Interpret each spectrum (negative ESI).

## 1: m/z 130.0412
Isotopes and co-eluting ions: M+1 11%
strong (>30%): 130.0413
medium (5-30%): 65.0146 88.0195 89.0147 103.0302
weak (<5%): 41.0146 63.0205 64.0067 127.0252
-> Ion formula C7H4N3-; adduct and structure open. Observed at 16 s. Energy setting: 77.
Peak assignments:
  64.0067 C3N2-•
  65.0146 C3HN2- loss of C4H3N
  130.0413 precursor

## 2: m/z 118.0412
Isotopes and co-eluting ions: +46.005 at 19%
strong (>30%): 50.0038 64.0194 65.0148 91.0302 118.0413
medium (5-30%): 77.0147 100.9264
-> Ion formula C6H4N3-; adduct and structure open. Observed at 17 s. Energy setting: 77.
Peak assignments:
  50.0038 C3N- loss of C3H4N2
  64.0194 C4H2N- loss of C2H2N2
  65.0148 C3HN2- loss of C3H3N
  77.0147 C4HN2- loss of C2H3N
  91.0302 C5H3N2- loss of HCN
  118.0413 precursor

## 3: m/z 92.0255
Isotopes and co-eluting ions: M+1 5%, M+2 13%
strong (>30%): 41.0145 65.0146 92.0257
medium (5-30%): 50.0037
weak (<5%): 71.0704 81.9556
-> Likely formula C4H3N3 ([M-H]-, ion C4H2N3-). Observed at 17 s. Energy setting: 77.
Peak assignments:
  50.0037 C3N- loss of CH2N2
  65.0146 C3HN2- loss of HCN
  92.0257 precursor

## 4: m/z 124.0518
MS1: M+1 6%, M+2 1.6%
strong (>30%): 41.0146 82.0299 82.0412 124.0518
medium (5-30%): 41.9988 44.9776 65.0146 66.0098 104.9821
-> Ion formula C5H6N3O-; adduct and structure open. Observed at 22 s. Energy setting: 77.
Peak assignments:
  41.9988 CNO- loss of C4H6N2
  65.0146 C3HN2- loss of C2H5NO
  82.0299 C4H4NO- loss of CH2N2
  82.0412 C3H4N3- loss of C2H2O
  124.0518 precursor

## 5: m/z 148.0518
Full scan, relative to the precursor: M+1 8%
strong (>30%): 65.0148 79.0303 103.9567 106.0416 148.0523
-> Likely formula C7H7N3O ([M-H]-, ion C7H6N3O-). Observed at 26 s. Energy setting: 77.
Structure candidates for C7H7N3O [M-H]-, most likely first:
  5-methyl-1H-pyrazolo[1,5-a]pyrimidin-7-one, Cc1cc(=O)n2[nH]ccc2n1, p=0.09
  4-amino-6-methyl-2-oxo-1H-pyridine-3-carbonitrile, Cc1cc(N)c(C#N)c(=O)[nH]1, p=0.03
  other, p=0.88
Peak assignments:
  65.0148 C3HN2- loss of C4H5NO
  79.0303 C4H3N2- loss of C3H3NO
  106.0416 C5H4N3- loss of C2H2O
  148.0523 precursor

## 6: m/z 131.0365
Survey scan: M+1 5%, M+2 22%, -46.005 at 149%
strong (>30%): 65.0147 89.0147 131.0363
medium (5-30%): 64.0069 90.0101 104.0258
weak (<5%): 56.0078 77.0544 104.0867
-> Ion formula C6H3N4-; adduct and structure open. Class: Organonitrogen compounds. Observed at 28 s. Energy setting: 77.
Peak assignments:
  64.0069 C3N2-•
  65.0147 C3HN2- loss of C3H2N2
  90.0101 C4N3- loss of C2H3N
  131.0363 precursor

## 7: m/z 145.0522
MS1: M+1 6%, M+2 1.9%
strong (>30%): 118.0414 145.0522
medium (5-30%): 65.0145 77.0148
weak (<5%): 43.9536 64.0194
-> Likely formula C7H6N4 ([M-H]-, ion C7H5N4-). Observed at 30 s. Energy setting: 77.
Peak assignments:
  64.0194 C4H2N- loss of C3H3N3
  65.0145 C3HN2- loss of C4H4N2
  77.0148 C4HN2- loss of C3H4N2
  118.0414 C6H4N3- loss of HCN
  145.0522 precursor

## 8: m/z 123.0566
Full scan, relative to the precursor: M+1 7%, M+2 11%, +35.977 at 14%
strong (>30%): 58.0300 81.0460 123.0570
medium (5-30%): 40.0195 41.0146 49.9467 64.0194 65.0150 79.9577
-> Likely formula C6H8N2O ([M-H]-, ion C6H7N2O-). Observed at 30 s. Energy setting: 77.
Structure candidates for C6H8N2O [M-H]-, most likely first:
  2-methyl-4-methylidene-1H-pyrimidin-6-one, C=C1CC(=O)NC(C)=N1, p=0.16
  N-[(E)-1-cyanoprop-1-en-2-yl]acetamide, CC(=O)NC(C)=CC#N, p=0.16
  N-(2H-pyrrol-5-yl)acetamide, CC(=O)NC1=NCC=C1, p=0.16
  other, p=0.52
Peak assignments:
  40.0195 C2H2N- loss of C4H5NO
  58.0300 C2H4NO- loss of C4H3N
  64.0194 C4H2N- loss of C2H5NO
  65.0150 C3HN2- loss of C3H6O
  81.0460 C4H5N2- loss of C2H2O
  123.0570 precursor

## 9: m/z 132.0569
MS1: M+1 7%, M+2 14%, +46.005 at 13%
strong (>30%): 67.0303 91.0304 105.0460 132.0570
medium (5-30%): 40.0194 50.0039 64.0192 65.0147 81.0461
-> Ion formula C7H6N3-; adduct and structure open. Observed at 30 s. Energy setting: 77.
Peak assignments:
  40.0194 C2H2N- loss of C5H4N2
  50.0039 C3N- loss of C4H6N2
  64.0192 C4H2N- loss of C3H4N2
  65.0147 C3HN2- loss of C4H5N
  67.0303 C3H3N2- loss of C4H3N
  91.0304 C5H3N2- loss of C2H3N
  105.0460 C6H5N2- loss of HCN
  132.0570 precursor

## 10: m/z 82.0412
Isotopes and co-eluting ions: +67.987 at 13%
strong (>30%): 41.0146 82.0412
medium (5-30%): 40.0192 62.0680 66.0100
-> Ion formula C3H4N3-; adduct and structure open. Observed at 31 s. Energy setting: 77.
Peak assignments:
  40.0192 C2H2N- loss of CH2N2
  82.0412 precursor

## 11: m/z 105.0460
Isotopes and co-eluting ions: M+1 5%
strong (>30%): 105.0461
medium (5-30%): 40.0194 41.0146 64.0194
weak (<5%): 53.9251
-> Ion formula C6H5N2-; adduct and structure open. Observed at 31 s. Energy setting: 77.
Peak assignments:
  40.0194 C2H2N- loss of C4H3N
  64.0194 C4H2N- loss of C2H3N
  105.0461 precursor

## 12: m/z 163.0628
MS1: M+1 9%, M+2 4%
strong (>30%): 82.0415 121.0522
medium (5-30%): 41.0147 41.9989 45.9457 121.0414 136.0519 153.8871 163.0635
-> Likely formula C7H8N4O ([M-H]-, ion C7H7N4O-). Observed at 34 s. Energy setting: 77.
Structure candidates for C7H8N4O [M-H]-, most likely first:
  2,5-dimethyl-1H-[1,2,4]triazolo[1,5-a]pyrimidin-7-one, Cc1cc(=O)n2[nH]c(C)nc2n1, p=0.08
  2-amino-5-methyl-6H-pyrazolo[1,5-a]pyrimidin-7-one, CC1=Nc2cc(N)nn2C(=O)C1, p=0.03
  other, p=0.89
Peak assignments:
  41.9989 CNO- loss of C6H7N3
  82.0415 C3H4N3- loss of C4H3NO
  121.0414 C6H5N2O- loss of CH2N2
  121.0522 C5H5N4- loss of C2H2O
  136.0519 C6H6N3O- loss of HCN
  163.0635 precursor

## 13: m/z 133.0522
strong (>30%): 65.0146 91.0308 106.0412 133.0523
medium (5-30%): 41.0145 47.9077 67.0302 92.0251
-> Ion formula C6H5N4-; adduct and structure open. Observed at 34 s. Energy setting: 77.
Peak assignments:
  65.0146 C3HN2- loss of C3H4N2
  67.0302 C3H3N2- loss of C3H2N2
  91.0308 C5H3N2- loss of CH2N2
  92.0251 C4H2N3- loss of C2H3N
  106.0412 C5H4N3- loss of HCN
  133.0523 precursor

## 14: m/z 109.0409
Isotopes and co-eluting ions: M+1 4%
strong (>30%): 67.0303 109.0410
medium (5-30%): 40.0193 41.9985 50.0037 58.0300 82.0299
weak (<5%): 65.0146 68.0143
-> Likely formula C5H6N2O ([M-H]-, ion C5H5N2O-). Observed at 36 s. Energy setting: 77.
Structure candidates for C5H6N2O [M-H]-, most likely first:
  N-[(Z)-2-cyanoethenyl]acetamide, CC(=O)NC=CC#N, p=0.31
  N-(1-cyanoethenyl)acetamide, C=C(C#N)NC(C)=O, p=0.08
  other, p=0.61
Peak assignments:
  40.0193 C2H2N- loss of C3H3NO
  41.9985 CNO- loss of C4H5N
  50.0037 C3N- loss of C2H5NO
  67.0303 C3H3N2- loss of C2H2O
  68.0143 C3H2NO- loss of C2H3N
  82.0299 C4H4NO- loss of HCN
  109.0410 precursor

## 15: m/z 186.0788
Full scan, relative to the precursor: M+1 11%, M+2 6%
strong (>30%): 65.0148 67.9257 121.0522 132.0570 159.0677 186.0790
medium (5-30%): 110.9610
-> Ion formula C9H8N5-; adduct and structure open. Observed at 37 s. Energy setting: 77.
Peak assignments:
  65.0148 C3HN2- loss of C6H7N3
  121.0522 C5H5N4- loss of C4H3N
  132.0570 C7H6N3- loss of C2H2N2
  159.0677 C8H7N4- loss of HCN
  186.0790 precursor

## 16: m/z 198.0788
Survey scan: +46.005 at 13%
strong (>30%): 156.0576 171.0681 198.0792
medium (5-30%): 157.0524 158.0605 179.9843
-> Likely formula C10H9N5 ([M-H]-, ion C10H8N5-). Observed at 38 s. Energy setting: 77.
Peak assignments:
  156.0576 C9H6N3- loss of CH2N2
  157.0524 C8H5N4- loss of C2H3N
  158.0605 C8H6N4-•
  171.0681 C9H7N4- loss of HCN
  198.0792 precursor

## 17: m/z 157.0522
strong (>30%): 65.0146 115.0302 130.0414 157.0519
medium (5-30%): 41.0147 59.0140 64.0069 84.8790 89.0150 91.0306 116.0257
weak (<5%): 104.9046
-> Likely formula C8H6N4 ([M-H]-, ion C8H5N4-). Observed at 39 s. Energy setting: 77.
Structure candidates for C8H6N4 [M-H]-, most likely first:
  [3-(cyanoamino)phenyl]cyanamide, N#CNc1cccc(NC#N)c1, p=0.26
  1H-benzimidazol-2-ylcyanamide, N#CNc1nc2ccccc2[nH]1, p=0.11
  2-amino-3H-benzimidazole-5-carbonitrile, N#Cc1ccc2nc(N)[nH]c2c1, p=0.04
  [2-(cyanoamino)phenyl]cyanamide, N#CNc1ccccc1NC#N, p=0.04
  other, p=0.55
Peak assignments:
  65.0146 C3HN2- loss of C5H4N2
  91.0306 C5H3N2- loss of C3H2N2
  130.0414 C7H4N3- loss of HCN
  157.0519 precursor

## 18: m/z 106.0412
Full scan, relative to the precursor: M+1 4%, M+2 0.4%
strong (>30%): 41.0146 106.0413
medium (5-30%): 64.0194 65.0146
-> Likely formula C5H5N3 ([M-H]-, ion C5H4N3-). Observed at 39 s. Energy setting: 77.
Structure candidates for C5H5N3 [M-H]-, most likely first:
  5-ethynyl-1H-imidazol-2-amine, C#Cc1cnc(N)[nH]1, p=0.11
  CC(CC#N)=NC#N (in silico), p=0.04
  other, p=0.85
Peak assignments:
  64.0194 C4H2N- loss of CH2N2
  65.0146 C3HN2- loss of C2H3N
  106.0413 precursor

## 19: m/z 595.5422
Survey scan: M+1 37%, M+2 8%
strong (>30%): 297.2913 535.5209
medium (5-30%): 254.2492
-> Ion formula C36H71N2O4-; adduct and structure open. Class: Fatty Acyls. Observed at 40 s. Energy setting: 77.
Peak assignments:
  254.2492 C16H32NO-
  297.2913 C18H37N2O-
  535.5209 C34H67N2O2- loss of C2H4O2

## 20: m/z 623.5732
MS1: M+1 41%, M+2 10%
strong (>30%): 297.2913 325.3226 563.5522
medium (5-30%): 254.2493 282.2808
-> Ion formula C38H75N2O4-; adduct and structure open. Observed at 40 s. Energy setting: 77.
Peak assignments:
  254.2493 C16H32NO-
  282.2808 C18H36NO-
  297.2913 C18H37N2O-
  325.3226 C20H41N2O-
  563.5522 C36H71N2O2- loss of C2H4O2

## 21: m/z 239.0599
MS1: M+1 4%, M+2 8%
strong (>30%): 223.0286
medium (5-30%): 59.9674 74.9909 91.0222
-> Best formula C8H16O6S as [M-H]-; not identified further. Observed at 40 s. Energy setting: 77.
Peak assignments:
  74.9909 C2H3OS- loss of C6H12O5
  91.0222 C3H7OS- loss of C5H8O5
  223.0286 C7H11O6S- loss of CH4

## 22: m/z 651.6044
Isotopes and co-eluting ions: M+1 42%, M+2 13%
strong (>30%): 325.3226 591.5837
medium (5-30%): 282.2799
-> Ion formula C40H79N2O4-; adduct and structure open. Class: Fatty Acyls. Observed at 40 s. Energy setting: 77.
Peak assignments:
  282.2799 C18H36NO-
  325.3226 C20H41N2O-
  591.5837 C38H75N2O2- loss of C2H4O2

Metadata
Sample origin: Escherichia coli
MS platform: Thermo Orbitrap Exploris 240
Time: 0 h
Dose: 4x MIC
Strain: clinical isolate
Material: bacterial cell pellet
Dataset: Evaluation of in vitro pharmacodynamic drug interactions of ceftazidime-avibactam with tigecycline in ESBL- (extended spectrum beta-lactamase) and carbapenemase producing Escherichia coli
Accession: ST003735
